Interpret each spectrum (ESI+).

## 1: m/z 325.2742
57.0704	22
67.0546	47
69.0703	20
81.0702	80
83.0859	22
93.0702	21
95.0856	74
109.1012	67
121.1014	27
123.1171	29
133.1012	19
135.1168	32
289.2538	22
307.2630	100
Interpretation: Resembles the [M+H-H2O]+ spectrum of 8-hydroxy-8-(3-octyloxiran-2-yl)octanoic acid (CCCCCCCCC1OC1C(O)CCCCCCC(=O)O, m/z 297.2424); the precursor differs by +C2H4. That gives C20H37O3+. Most simply C2H4 more (chain two carbons longer, or two methyls), position undetermined. The link is tentative. It comes off at 5.2 min.
Peak formulas, by exact mass: 57.0704 C4H9+; 67.0546 C5H7+; 69.0703 C5H9+; 81.0702 C6H9+; 83.0859 C6H11+; 93.0702 C7H9+; 95.0856 C7H11+; 109.1012 C8H13+; 121.1014 C9H13+; 123.1171 C9H15+; 133.1012 C10H13+; 135.1168 C10H15+; 289.2538 C20H33O+ loss of 2 H2O; 307.2630 C20H35O2+ loss of H2O

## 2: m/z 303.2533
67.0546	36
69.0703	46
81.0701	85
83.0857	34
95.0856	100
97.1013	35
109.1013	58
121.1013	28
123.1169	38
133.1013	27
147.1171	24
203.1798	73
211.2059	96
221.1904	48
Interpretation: Ion C17H35O4+, likely [M+H]+ of C17H34O4; structure open. Class: Fatty Acyls. It comes off at 5.2 min.
Peak formulas, by exact mass: 67.0546 C5H7+; 69.0703 C5H9+; 81.0701 C6H9+; 83.0857 C6H11+; 95.0856 C7H11+; 97.1013 C7H13+; 109.1013 C8H13+; 121.1013 C9H13+; 123.1169 C9H15+; 133.1013 C10H13+; 147.1171 C11H15+; 203.1798 C15H23+; 211.2059 C14H27O+ loss of C3H8O3; 221.1904 C15H25O+ loss of C2H10O3

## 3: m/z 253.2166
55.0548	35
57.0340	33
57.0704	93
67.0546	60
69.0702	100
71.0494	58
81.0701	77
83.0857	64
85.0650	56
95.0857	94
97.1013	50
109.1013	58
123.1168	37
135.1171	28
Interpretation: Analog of FA 18:1; mass difference -30.0470, -C2H6. Ion C16H29O2+, neutral C16H28O2. The scaffold is a hypothesis. It comes off at 5.3 min.
Peak formulas, by exact mass: 55.0548 C4H7+; 57.0340 C3H5O+; 57.0704 C4H9+; 67.0546 C5H7+; 69.0702 C5H9+; 71.0494 C4H7O+; 81.0701 C6H9+; 83.0857 C6H11+; 85.0650 C5H9O+; 95.0857 C7H11+; 97.1013 C7H13+; 109.1013 C8H13+; 123.1168 C9H15+; 135.1171 C10H15+

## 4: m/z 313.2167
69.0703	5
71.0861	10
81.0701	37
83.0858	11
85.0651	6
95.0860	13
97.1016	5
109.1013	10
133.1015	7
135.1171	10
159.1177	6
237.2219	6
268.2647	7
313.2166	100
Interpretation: Composition C21H29O2+; not identified further. It comes off at 5.4 min.
Peak formulas, by exact mass: 69.0703 C5H9+; 71.0861 C5H11+; 81.0701 C6H9+; 83.0858 C6H11+; 85.0651 C5H9O+; 95.0860 C7H11+; 97.1016 C7H13+; 109.1013 C8H13+; 133.1015 C10H13+; 135.1171 C10H15+; 159.1177 C12H15+; 313.2166 precursor

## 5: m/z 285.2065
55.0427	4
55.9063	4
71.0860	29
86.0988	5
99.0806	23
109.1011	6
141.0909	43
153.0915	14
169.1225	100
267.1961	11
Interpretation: Ion C16H29O4+, likely [M+H]+ of C16H28O4; structure open. It comes off at 5.4 min.
Peak formulas, by exact mass: 71.0860 C5H11+; 99.0806 C6H11O+; 109.1011 C8H13+; 141.0909 C8H13O2+; 153.0915 C9H13O2+; 169.1225 C10H17O2+; 267.1961 C16H27O3+ loss of H2O
Possible structures for C16H28O4 [M+H]+ (probability): CCCCCC(=O)CC(=O)CCCCCCCC(=O)O (in silico): 0.17; none of these: 0.83

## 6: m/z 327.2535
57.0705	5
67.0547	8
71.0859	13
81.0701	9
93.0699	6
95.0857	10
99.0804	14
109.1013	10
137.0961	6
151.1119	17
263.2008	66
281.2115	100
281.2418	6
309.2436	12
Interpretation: Ion C19H35O4+, likely [M+H]+ of C19H34O4; structure open. Class: Fatty Acyls. It comes off at 5.8 min.
Peak formulas, by exact mass: 57.0705 C4H9+; 67.0547 C5H7+; 71.0859 C5H11+; 81.0701 C6H9+; 93.0699 C7H9+; 95.0857 C7H11+; 99.0804 C6H11O+; 109.1013 C8H13+; 137.0961 C9H13O+; 151.1119 C10H15O+; 263.2008 C17H27O2+ loss of C2H8O2; 281.2115 C17H29O3+ loss of C2H6O; 309.2436 C19H33O3+ loss of H2O

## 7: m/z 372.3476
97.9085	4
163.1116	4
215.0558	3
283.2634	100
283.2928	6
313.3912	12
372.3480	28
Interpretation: Composition C22H46NO3+; not identified further. It comes off at 5.8 min.
Peak formulas, by exact mass: 283.2634 C18H35O2+ loss of C4H11NO; 372.3480 precursor

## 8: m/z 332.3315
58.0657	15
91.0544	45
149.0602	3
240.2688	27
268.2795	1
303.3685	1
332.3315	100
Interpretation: [M]+ of C23H42N: Benzyl-dimethyl-tetradecylammonium, CCCCCCCCCCCCCC[N+](C)(C)Cc1ccccc1, or an isomer much like it. Class: Benzene and substituted derivatives. It comes off at 5.9 min.
Peak formulas, by exact mass: 58.0657 C3H8N+; 91.0544 C7H7+; 240.2688 C16H34N+ loss of C7H8; 332.3315 precursor
Possible structures for C23H42N [M]+ (probability): Benzyl-dimethyl-tetradecylammonium, CCCCCCCCCCCCCC[N+](C)(C)Cc1ccccc1: 0.96; none of these: 0.04

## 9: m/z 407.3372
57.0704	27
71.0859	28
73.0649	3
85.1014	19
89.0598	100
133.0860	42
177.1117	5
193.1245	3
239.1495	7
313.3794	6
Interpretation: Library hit: Laureth-5; C22H46O6; [M+H]+; CCCCCCCCCCCCOCCOCCOCCOCCOCCO. Chain, branch and double-bond positions are not determined. Class: Organic oxygen compounds > Organooxygen compounds. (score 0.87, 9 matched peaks). It comes off at 5.9 min.
Peak formulas, by exact mass: 57.0704 C4H9+; 71.0859 C5H11+; 73.0649 C4H9O+; 85.1014 C6H13+; 239.1495 C10H23O6+

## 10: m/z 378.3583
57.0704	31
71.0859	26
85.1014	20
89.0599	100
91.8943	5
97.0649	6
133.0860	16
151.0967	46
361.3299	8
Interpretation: Ion C21H48NO4+, likely [M+NH4]+ of C21H44O4; structure open. Class: Organooxygen compounds. It comes off at 6.9 min.
Peak formulas, by exact mass: 57.0704 C4H9+; 71.0859 C5H11+; 85.1014 C6H13+; 97.0649 C6H9O+; 151.0967 C6H15O4+
Possible structures for C21H44O4 [M+NH4]+ (probability): 2-[2-(2-pentadecoxyethoxy)ethoxy]ethanol, CCCCCCCCCCCCCCCOCCOCCOCCO: 0.58; none of these: 0.42

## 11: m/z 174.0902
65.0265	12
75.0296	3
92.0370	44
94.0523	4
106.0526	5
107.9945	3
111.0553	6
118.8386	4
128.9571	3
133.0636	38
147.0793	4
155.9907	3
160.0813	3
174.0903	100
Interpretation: Not annotated. It comes off at 7.8 min.

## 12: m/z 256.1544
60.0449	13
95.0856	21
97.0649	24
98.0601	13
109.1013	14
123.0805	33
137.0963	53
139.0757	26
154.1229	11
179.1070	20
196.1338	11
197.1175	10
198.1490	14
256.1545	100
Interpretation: Best ion formula, uncertain: C13H22NO4+. It comes off at 10.2 min.
Peak formulas, by exact mass: 60.0449 C2H6NO+; 95.0856 C7H11+; 97.0649 C6H9O+; 98.0601 C5H8NO+; 109.1013 C8H13+; 137.0963 C9H13O+; 139.0757 C8H11O2+; 154.1229 C9H16NO+; 179.1070 C11H15O2+ loss of C2H7NO2; 196.1338 C11H18NO2+ loss of C2H4O2; 197.1175 C11H17O3+ loss of C2H5NO; 198.1490 C11H20NO2+ loss of C2H2O2; 256.1545 precursor

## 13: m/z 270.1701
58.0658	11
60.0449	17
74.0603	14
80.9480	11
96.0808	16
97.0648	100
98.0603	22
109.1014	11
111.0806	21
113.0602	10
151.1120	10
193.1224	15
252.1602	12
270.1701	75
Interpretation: Composition C14H24NO4+; not identified further. It comes off at 10.2 min.
Peak formulas, by exact mass: 58.0658 C3H8N+; 60.0449 C2H6NO+; 74.0603 C3H8NO+; 96.0808 C6H10N+; 97.0648 C6H9O+; 98.0603 C5H8NO+; 109.1014 C8H13+; 111.0806 C7H11O+; 113.0602 C6H9O2+; 151.1120 C10H15O+; 193.1224 C12H17O2+ loss of C2H7NO2; 252.1602 C14H22NO3+ loss of H2O; 270.1701 precursor

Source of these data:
Organism: Homo sapiens
Instrument: Q Exactive
Study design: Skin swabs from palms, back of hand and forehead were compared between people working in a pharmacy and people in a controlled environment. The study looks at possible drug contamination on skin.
Material: skin swab
Study: Pharm vs Control Skin study
Keywords: Skin, Metabolomics, Drugs
